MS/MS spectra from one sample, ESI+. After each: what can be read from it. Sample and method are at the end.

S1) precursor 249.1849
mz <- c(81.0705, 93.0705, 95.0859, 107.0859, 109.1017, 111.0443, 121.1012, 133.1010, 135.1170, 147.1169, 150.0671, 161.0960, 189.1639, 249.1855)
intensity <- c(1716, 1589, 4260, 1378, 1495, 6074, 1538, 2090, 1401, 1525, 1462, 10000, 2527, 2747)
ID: The ion is C16H25O2+. (p = 1.00). Retention time: 4.1 min.
Fragment ions: 81.0705: C6H9+ | 93.0705: C7H9+ | 95.0859: C7H11+ | 107.0859: C8H11+ | 109.1017: C8H13+ | 111.0443: C6H7O2+ | 121.1012: C9H13+ | 133.1010: C10H13+ | 135.1170: C10H15+ | 147.1169: C11H15+ | 150.0671: C9H10O2+• | 161.0960: C11H13O+ | 189.1639: C14H21+ | 249.1855: C16H25O2+ precursor

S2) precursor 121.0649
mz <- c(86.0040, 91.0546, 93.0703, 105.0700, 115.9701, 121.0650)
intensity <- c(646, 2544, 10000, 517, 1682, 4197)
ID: The ion is C8H9O+. Class: Benzene and substituted derivatives. (p = 1.00). Retention time: 4.1 min.
Fragment ions: 91.0546: C7H7+ | 93.0703: C7H9+ | 121.0650: C8H9O+ precursor

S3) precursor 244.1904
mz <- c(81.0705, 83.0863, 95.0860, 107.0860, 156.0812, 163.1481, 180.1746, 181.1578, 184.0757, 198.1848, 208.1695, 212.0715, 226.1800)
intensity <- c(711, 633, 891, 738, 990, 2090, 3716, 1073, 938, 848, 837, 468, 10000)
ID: Likely formula C13H25NO3 ([M+H]+, ion C13H26NO3+). Class: Fatty Acyls. (p = 0.96). Retention time: 4.1 min.
Fragment ions: 81.0705: C6H9+ | 83.0863: C6H11+ | 95.0860: C7H11+ | 107.0860: C8H11+ | 163.1481: C12H19+ | 180.1746: C12H22N+ | 198.1848: C12H24NO+ | 208.1695: C13H22NO+ | 226.1800: C13H24NO2+
Candidates for C13H25NO3 [M+H]+, with the chance of each: 13-amino-13-oxotridecanoic acid, NC(=O)CCCCCCCCCCCC(=O)O (in silico) (21%) | not listed (79%)

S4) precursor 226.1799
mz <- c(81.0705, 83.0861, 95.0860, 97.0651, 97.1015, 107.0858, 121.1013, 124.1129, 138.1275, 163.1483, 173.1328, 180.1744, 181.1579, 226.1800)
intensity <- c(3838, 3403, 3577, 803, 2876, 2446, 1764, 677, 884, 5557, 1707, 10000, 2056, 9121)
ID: Level 3: related to the [M+H-H2O]+ ion of Brassylic acid, O=C(O)CCCCCCCCCCCC(=O)O, with +HN -O (-0.9840 Da). That gives C13H24NO2+. The formula is firmer than the structure. Possibly an in-source product of S3. Retention time: 4.1 min.
Fragment ions: 81.0705: C6H9+ | 83.0861: C6H11+ | 95.0860: C7H11+ | 97.0651: C6H9O+ | 97.1015: C7H13+ | 107.0858: C8H11+ | 121.1013: C9H13+ | 124.1129: C8H14N+ | 138.1275: C9H16N+ | 163.1483: C12H19+ | 173.1328: C13H17+ | 180.1744: C12H22N+ | 226.1800: C13H24NO2+ precursor

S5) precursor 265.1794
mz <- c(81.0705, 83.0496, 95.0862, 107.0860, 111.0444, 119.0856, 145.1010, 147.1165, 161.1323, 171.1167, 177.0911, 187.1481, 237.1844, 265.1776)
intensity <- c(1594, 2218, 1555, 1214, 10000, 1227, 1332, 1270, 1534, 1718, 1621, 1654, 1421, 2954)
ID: The ion is C16H25O3+. (p = 1.00). Retention time: 4.2 min.
Fragment ions: 81.0705: C6H9+ | 83.0496: C5H7O+ | 95.0862: C7H11+ | 107.0860: C8H11+ | 111.0444: C6H7O2+ | 119.0856: C9H11+ | 145.1010: C11H13+ | 147.1165: C11H15+ | 161.1323: C12H17+ | 171.1167: C13H15+ | 177.0911: C11H13O2+ | 187.1481: C14H19+ | 237.1844: C15H25O2+ | 265.1776: C16H25O3+ precursor

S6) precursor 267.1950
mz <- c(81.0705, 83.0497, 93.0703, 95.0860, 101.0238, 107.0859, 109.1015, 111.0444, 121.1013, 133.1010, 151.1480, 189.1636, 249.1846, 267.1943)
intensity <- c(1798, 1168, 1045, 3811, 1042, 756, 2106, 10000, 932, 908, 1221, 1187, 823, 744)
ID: The ion is C16H27O3+. (p = 1.00). Retention time: 4.2 min.
Fragment ions: 81.0705: C6H9+ | 83.0497: C5H7O+ | 93.0703: C7H9+ | 95.0860: C7H11+ | 101.0238: C4H5O3+ | 107.0859: C8H11+ | 109.1015: C8H13+ | 111.0444: C6H7O2+ | 121.1013: C9H13+ | 133.1010: C10H13+ | 151.1480: C11H19+ | 189.1636: C14H21+ | 249.1846: C16H25O2+ | 267.1943: C16H27O3+ precursor

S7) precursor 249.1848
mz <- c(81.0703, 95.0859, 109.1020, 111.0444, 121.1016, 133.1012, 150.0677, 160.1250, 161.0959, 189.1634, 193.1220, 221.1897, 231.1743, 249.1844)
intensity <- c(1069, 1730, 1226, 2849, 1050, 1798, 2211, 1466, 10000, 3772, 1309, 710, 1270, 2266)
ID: The ion is C16H25O2+. (p = 0.98). Retention time: 4.3 min.
Fragment ions: 81.0703: C6H9+ | 95.0859: C7H11+ | 109.1020: C8H13+ | 111.0444: C6H7O2+ | 121.1016: C9H13+ | 133.1012: C10H13+ | 150.0677: C9H10O2+• | 160.1250: C12H16+• | 161.0959: C11H13O+ | 189.1634: C14H21+ | 193.1220: C12H17O2+ | 221.1897: C15H25O+ | 231.1743: C16H23O+ | 249.1844: C16H25O2+ precursor

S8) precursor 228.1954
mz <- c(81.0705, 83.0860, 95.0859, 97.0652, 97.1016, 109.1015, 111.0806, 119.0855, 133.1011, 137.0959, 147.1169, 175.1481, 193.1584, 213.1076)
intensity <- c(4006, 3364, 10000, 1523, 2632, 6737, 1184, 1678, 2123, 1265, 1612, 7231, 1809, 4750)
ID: The ion is C13H26NO2+. Class: Fatty Acyls. (p = 1.00). Retention time: 4.3 min.
Fragment ions: 81.0705: C6H9+ | 83.0860: C6H11+ | 95.0859: C7H11+ | 97.0652: C6H9O+ | 97.1016: C7H13+ | 109.1015: C8H13+ | 111.0806: C7H11O+ | 119.0855: C9H11+ | 133.1011: C10H13+ | 147.1169: C11H15+ | 175.1481: C13H19+ | 193.1584: C13H21O+

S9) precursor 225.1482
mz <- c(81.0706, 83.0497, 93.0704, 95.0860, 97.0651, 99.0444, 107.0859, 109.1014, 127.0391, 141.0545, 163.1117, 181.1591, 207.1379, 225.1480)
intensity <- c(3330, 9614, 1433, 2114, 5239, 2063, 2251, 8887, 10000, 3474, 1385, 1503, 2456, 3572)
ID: The ion is C13H21O3+. (p = 1.00). Retention time: 4.4 min.
Fragment ions: 81.0706: C6H9+ | 83.0497: C5H7O+ | 93.0704: C7H9+ | 95.0860: C7H11+ | 97.0651: C6H9O+ | 99.0444: C5H7O2+ | 107.0859: C8H11+ | 109.1014: C8H13+ | 127.0391: C6H7O3+ | 141.0545: C7H9O3+ | 163.1117: C11H15O+ | 181.1591: C12H21O+ | 207.1379: C13H19O2+ | 225.1480: C13H21O3+ precursor

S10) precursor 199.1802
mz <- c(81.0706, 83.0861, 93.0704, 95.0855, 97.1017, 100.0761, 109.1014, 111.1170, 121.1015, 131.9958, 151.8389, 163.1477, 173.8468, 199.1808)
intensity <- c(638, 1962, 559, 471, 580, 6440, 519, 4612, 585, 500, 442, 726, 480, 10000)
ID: The ion is C11H23N2O+. Another ion of the same compound would help confirm this. (p = 0.95). Retention time: 4.5 min.
Fragment ions: 81.0706: C6H9+ | 83.0861: C6H11+ | 93.0704: C7H9+ | 95.0855: C7H11+ | 97.1017: C7H13+ | 100.0761: C5H10NO+ | 109.1014: C8H13+ | 111.1170: C8H15+ | 121.1015: C9H13+ | 199.1808: C11H23N2O+ precursor

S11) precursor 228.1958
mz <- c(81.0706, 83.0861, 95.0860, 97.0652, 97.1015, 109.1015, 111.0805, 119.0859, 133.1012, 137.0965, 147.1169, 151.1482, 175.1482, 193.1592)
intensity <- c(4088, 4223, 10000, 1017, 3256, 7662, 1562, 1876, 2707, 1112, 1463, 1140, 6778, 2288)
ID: The ion is C13H26NO2+. Class: Fatty Acyls. (p = 1.00). Retention time: 4.5 min.
Fragment ions: 81.0706: C6H9+ | 83.0861: C6H11+ | 95.0860: C7H11+ | 97.0652: C6H9O+ | 97.1015: C7H13+ | 109.1015: C8H13+ | 111.0805: C7H11O+ | 119.0859: C9H11+ | 133.1012: C10H13+ | 147.1169: C11H15+ | 151.1482: C11H19+ | 175.1482: C13H19+ | 193.1592: C13H21O+

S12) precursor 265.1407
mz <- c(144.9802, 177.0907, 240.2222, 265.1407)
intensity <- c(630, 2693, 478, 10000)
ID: Likely formula C13H22O4 ([M+Na]+, ion C13H22NaO4+). Another ion of the same compound would help confirm this. (p = 0.92). Retention time: 4.6 min.
Fragment ions: 177.0907: C11H13O2+ | 265.1407: C13H22NaO4+ precursor

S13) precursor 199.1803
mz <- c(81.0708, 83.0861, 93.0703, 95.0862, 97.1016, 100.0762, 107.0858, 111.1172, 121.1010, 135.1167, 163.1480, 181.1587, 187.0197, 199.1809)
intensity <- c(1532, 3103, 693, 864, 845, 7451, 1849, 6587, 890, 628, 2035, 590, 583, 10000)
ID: The ion is C11H23N2O+. Another ion of the same compound would help confirm this. (p = 0.96). Retention time: 4.6 min.
Fragment ions: 81.0708: C6H9+ | 83.0861: C6H11+ | 93.0703: C7H9+ | 95.0862: C7H11+ | 97.1016: C7H13+ | 100.0762: C5H10NO+ | 107.0858: C8H11+ | 111.1172: C8H15+ | 121.1010: C9H13+ | 135.1167: C10H15+ | 199.1809: C11H23N2O+ precursor

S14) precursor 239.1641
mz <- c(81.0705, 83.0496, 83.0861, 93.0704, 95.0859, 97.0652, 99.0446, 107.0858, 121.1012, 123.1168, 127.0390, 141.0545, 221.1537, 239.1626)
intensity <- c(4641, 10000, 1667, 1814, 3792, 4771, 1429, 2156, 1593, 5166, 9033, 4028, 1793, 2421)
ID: The ion is C14H23O3+. (p = 1.00). Retention time: 4.8 min.
Fragment ions: 81.0705: C6H9+ | 83.0496: C5H7O+ | 83.0861: C6H11+ | 93.0704: C7H9+ | 95.0859: C7H11+ | 97.0652: C6H9O+ | 99.0446: C5H7O2+ | 107.0858: C8H11+ | 121.1012: C9H13+ | 123.1168: C9H15+ | 127.0390: C6H7O3+ | 141.0545: C7H9O3+ | 221.1537: C14H21O2+ | 239.1626: C14H23O3+ precursor

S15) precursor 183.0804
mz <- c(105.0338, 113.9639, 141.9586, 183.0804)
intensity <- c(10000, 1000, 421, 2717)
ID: Benzophenone, O=C(c1ccccc1)c1ccccc1; C13H10O, [M+H]+. No standard was run. Class: Benzene and substituted derivatives. (p = 0.94). Retention time: 4.9 min.
Fragment ions: 105.0338: C7H5O+ benzoyl | 183.0804: C13H11O+ precursor
Candidates for C13H10O [M+H]+, with the chance of each: Benzophenone, O=C(c1ccccc1)c1ccccc1 (94%) | not listed (6%)

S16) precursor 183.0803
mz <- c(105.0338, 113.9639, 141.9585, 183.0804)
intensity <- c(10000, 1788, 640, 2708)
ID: Benzophenone, O=C(c1ccccc1)c1ccccc1; C13H10O, [M+H]+. No standard was run. Class: Benzene and substituted derivatives. (p = 0.94). Retention time: 5.2 min.
Fragment ions: 105.0338: C7H5O+ benzoyl | 183.0804: C13H11O+ precursor
Candidates for C13H10O [M+H]+, with the chance of each: Benzophenone, O=C(c1ccccc1)c1ccccc1 (94%) | not listed (6%)

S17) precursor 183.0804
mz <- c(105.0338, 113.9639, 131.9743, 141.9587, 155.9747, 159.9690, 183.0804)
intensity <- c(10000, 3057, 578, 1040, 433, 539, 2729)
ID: Benzophenone, O=C(c1ccccc1)c1ccccc1; C13H10O, [M+H]+. No standard was run. (p = 0.94). Retention time: 5.3 min.
Fragment ions: 105.0338: C7H5O+ benzoyl | 183.0804: C13H11O+ precursor
Candidates for C13H10O [M+H]+, with the chance of each: Benzophenone, O=C(c1ccccc1)c1ccccc1 (94%) | not listed (6%)

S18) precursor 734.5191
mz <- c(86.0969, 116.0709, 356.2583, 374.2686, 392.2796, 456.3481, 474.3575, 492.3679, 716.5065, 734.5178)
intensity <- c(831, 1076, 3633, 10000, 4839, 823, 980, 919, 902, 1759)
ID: Level 4: C42H71NO9 | [M+H]+. Retention time: 5.4 min.
Fragment ions: 86.0969: C5H12N+ | 116.0709: C5H10NO2+ | 356.2583: C23H34NO2+ | 374.2686: C23H36NO3+ | 392.2796: C23H38NO4+ | 456.3481: C29H46NO3+ | 474.3575: C29H48NO4+ | 492.3679: C29H50NO5+ | 734.5178: C42H72NO9+ precursor

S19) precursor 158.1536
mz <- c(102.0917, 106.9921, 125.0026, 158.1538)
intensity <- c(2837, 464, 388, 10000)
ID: Likely formula C9H19NO ([M+H]+, ion C9H20NO+). (p = 0.90). Retention time: 5.6 min.
Fragment ions: 102.0917: C5H12NO+ | 158.1538: C9H20NO+ precursor

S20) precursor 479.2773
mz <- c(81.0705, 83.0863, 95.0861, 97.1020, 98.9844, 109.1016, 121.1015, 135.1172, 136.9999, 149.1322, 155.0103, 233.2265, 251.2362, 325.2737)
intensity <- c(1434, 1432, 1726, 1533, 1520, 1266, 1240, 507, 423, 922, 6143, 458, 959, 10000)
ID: The ion is C23H44O8P+. Class: Glycerophospholipids. (p = 0.91). Retention time: 5.8 min.
Fragment ions: 81.0705: C6H9+ | 83.0863: C6H11+ | 95.0861: C7H11+ | 97.1020: C7H13+ | 98.9844: H4O4P+ | 109.1016: C8H13+ | 121.1015: C9H13+ | 135.1172: C10H15+ | 136.9999: C3H6O4P+ | 149.1322: C11H17+ | 155.0103: C3H8O5P+ | 233.2265: C17H29+ | 325.2737: C20H37O3+

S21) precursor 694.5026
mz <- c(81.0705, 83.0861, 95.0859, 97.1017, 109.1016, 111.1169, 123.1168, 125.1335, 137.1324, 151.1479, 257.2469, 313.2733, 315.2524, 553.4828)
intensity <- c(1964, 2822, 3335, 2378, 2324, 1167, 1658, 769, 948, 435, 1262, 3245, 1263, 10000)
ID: The ion is C36H73NO9P+. Class: Glycerophospholipids. (p = 0.99). Retention time: 5.8 min.
Fragment ions: 81.0705: C6H9+ | 83.0861: C6H11+ | 95.0859: C7H11+ | 97.1017: C7H13+ | 109.1016: C8H13+ | 111.1169: C8H15+ | 123.1168: C9H15+ | 125.1335: C9H17+ | 137.1324: C10H17+ | 151.1479: C11H19+ | 257.2469: C16H33O2+ | 313.2733: C19H37O3+ | 315.2524: C18H35O4+ | 553.4828: C34H65O5+

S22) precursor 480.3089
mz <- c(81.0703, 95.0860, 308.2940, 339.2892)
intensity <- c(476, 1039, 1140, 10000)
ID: Lipid: LPE 18:1 (C23H46NO7P, [M+H]+). Retention time: 5.9 min.
Fragment ions: 81.0703: C6H9+ | 95.0860: C7H11+ | 339.2892: C21H39O3+

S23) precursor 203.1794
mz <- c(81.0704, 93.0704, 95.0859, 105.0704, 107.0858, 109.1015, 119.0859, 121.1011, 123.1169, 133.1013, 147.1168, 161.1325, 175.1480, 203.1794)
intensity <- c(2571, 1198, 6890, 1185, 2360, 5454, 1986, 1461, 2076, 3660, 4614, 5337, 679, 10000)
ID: The ion is C15H23+. (p = 1.00). Retention time: 5.9 min.
Fragment ions: 81.0704: C6H9+ | 93.0704: C7H9+ | 95.0859: C7H11+ | 105.0704: C8H9+ | 107.0858: C8H11+ | 109.1015: C8H13+ | 119.0859: C9H11+ | 121.1011: C9H13+ | 123.1169: C9H15+ | 133.1013: C10H13+ | 147.1168: C11H15+ | 161.1325: C12H17+ | 175.1480: C13H19+ | 203.1794: C15H23+ precursor

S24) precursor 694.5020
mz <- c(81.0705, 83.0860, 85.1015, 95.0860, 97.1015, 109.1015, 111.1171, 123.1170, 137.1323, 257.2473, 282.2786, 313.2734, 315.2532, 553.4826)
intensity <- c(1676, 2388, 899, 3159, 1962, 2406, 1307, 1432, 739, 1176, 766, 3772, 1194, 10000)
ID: The ion is C36H73NO9P+. Class: Glycerophospholipids. (p = 0.99). Retention time: 5.9 min.
Fragment ions: 81.0705: C6H9+ | 83.0860: C6H11+ | 85.1015: C6H13+ | 95.0860: C7H11+ | 97.1015: C7H13+ | 109.1015: C8H13+ | 111.1171: C8H15+ | 123.1170: C9H15+ | 137.1323: C10H17+ | 257.2473: C16H33O2+ | 282.2786: C18H36NO+ | 313.2734: C19H37O3+ | 315.2532: C18H35O4+ | 553.4826: C34H65O5+

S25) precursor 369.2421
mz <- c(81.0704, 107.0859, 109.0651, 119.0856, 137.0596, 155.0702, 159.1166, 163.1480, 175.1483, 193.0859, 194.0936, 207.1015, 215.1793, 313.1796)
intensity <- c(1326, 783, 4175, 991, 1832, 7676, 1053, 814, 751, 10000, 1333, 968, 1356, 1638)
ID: The ion is C24H33O3+. Class: Prenol lipids. (p = 0.99). Retention time: 6.0 min.
Fragment ions: 81.0704: C6H9+ | 107.0859: C8H11+ | 109.0651: C7H9O+ | 119.0856: C9H11+ | 137.0596: C8H9O2+ | 155.0702: C8H11O3+ | 159.1166: C12H15+ | 163.1480: C12H19+ | 175.1483: C13H19+ | 193.0859: C11H13O3+ | 194.0936: C11H14O3+• | 207.1015: C12H15O3+ | 215.1793: C16H23+ | 313.1796: C20H25O3+

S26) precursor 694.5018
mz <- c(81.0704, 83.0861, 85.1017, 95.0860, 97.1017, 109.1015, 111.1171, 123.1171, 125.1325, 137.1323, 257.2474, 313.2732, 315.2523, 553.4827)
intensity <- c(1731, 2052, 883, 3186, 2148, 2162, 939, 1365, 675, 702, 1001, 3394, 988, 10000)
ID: The ion is C36H73NO9P+. Class: Glycerophospholipids. (p = 0.99). Retention time: 6.0 min.
Fragment ions: 81.0704: C6H9+ | 83.0861: C6H11+ | 85.1017: C6H13+ | 95.0860: C7H11+ | 97.1017: C7H13+ | 109.1015: C8H13+ | 111.1171: C8H15+ | 123.1171: C9H15+ | 125.1325: C9H17+ | 137.1323: C10H17+ | 257.2474: C16H33O2+ | 313.2732: C19H37O3+ | 315.2523: C18H35O4+ | 553.4827: C34H65O5+

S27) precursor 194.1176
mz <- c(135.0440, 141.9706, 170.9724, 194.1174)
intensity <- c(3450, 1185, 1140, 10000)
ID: The ion is C11H16NO2+. (p = 0.98). Retention time: 6.1 min.
Fragment ions: 135.0440: C8H7O2+ | 194.1174: C11H16NO2+ precursor

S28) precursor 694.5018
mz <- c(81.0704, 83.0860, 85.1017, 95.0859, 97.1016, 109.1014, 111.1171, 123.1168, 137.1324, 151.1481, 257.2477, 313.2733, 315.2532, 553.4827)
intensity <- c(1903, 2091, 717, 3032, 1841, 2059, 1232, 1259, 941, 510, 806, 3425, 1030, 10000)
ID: The ion is C36H73NO9P+. Class: Glycerophospholipids. (p = 0.99). Retention time: 6.1 min.
Fragment ions: 81.0704: C6H9+ | 83.0860: C6H11+ | 85.1017: C6H13+ | 95.0859: C7H11+ | 97.1016: C7H13+ | 109.1014: C8H13+ | 111.1171: C8H15+ | 123.1168: C9H15+ | 137.1324: C10H17+ | 151.1481: C11H19+ | 257.2477: C16H33O2+ | 313.2733: C19H37O3+ | 315.2532: C18H35O4+ | 553.4827: C34H65O5+

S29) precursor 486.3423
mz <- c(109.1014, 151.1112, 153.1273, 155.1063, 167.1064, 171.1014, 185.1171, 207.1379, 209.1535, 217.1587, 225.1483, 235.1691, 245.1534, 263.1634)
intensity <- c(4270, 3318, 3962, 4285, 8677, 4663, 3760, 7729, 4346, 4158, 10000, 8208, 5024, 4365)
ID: Likely formula C26H44O7 ([M+NH4]+, ion C26H48NO7+). (p = 0.98). Retention time: 6.2 min.
Fragment ions: 109.1014: C8H13+ | 151.1112: C10H15O+ | 153.1273: C10H17O+ | 155.1063: C9H15O2+ | 167.1064: C10H15O2+ | 171.1014: C9H15O3+ | 185.1171: C10H17O3+ | 207.1379: C13H19O2+ | 209.1535: C13H21O2+ | 217.1587: C15H21O+ | 225.1483: C13H21O3+ | 235.1691: C15H23O2+ | 245.1534: C16H21O2+

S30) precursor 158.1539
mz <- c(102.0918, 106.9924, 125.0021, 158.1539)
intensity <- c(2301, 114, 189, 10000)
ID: Likely formula C9H19NO ([M+H]+, ion C9H20NO+). (p = 0.90). Retention time: 6.3 min.
Fragment ions: 102.0918: C5H12NO+ | 158.1539: C9H20NO+ precursor

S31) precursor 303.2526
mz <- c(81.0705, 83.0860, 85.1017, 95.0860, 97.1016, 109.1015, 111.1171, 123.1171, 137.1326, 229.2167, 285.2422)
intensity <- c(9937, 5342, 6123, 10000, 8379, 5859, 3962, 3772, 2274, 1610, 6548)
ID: Tentative: MG 14:0 (C17H34O4, [M+H]+). Retention time: 6.3 min.
Fragment ions: 81.0705: C6H9+ | 83.0860: C6H11+ | 85.1017: C6H13+ | 95.0860: C7H11+ | 97.1016: C7H13+ | 109.1015: C8H13+ | 111.1171: C8H15+ | 123.1171: C9H15+ | 137.1326: C10H17+ | 229.2167: C14H29O2+ | 285.2422: C17H33O3+

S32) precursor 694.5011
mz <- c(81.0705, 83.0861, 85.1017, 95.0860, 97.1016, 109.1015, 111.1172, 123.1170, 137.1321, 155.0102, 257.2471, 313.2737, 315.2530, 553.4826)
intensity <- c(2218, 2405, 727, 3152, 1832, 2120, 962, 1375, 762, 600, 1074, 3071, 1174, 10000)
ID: The ion is C36H73NO9P+. (p = 0.99). Retention time: 6.3 min.
Fragment ions: 81.0705: C6H9+ | 83.0861: C6H11+ | 85.1017: C6H13+ | 95.0860: C7H11+ | 97.1016: C7H13+ | 109.1015: C8H13+ | 111.1172: C8H15+ | 123.1170: C9H15+ | 137.1321: C10H17+ | 155.0102: C3H8O5P+ | 257.2471: C16H33O2+ | 313.2737: C19H37O3+ | 315.2530: C18H35O4+ | 553.4826: C34H65O5+

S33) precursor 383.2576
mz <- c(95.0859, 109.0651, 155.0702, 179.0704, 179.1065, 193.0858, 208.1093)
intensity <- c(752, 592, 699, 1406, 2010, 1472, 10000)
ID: Tentative composition C25H35O3+. (p = 0.87). Retention time: 6.3 min.
Fragment ions: 95.0859: C7H11+ | 109.0651: C7H9O+ | 155.0702: C8H11O3+ | 179.0704: C10H11O3+ | 179.1065: C11H15O2+ | 193.0858: C11H13O3+ | 208.1093: C12H16O3+•

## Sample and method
Species: Streptomyces albus
Mass spectrometer: Q Exactive
Preparation in this study: Grown on ISP2 agar for 6 days; extracted with butanol or methanol; analysed on a Q Exactive.
Sample metadata: medium: ISP2 agar; strain: ATCC 21838; time: 6 days
Title: Streptomyces albus ATCC 21838
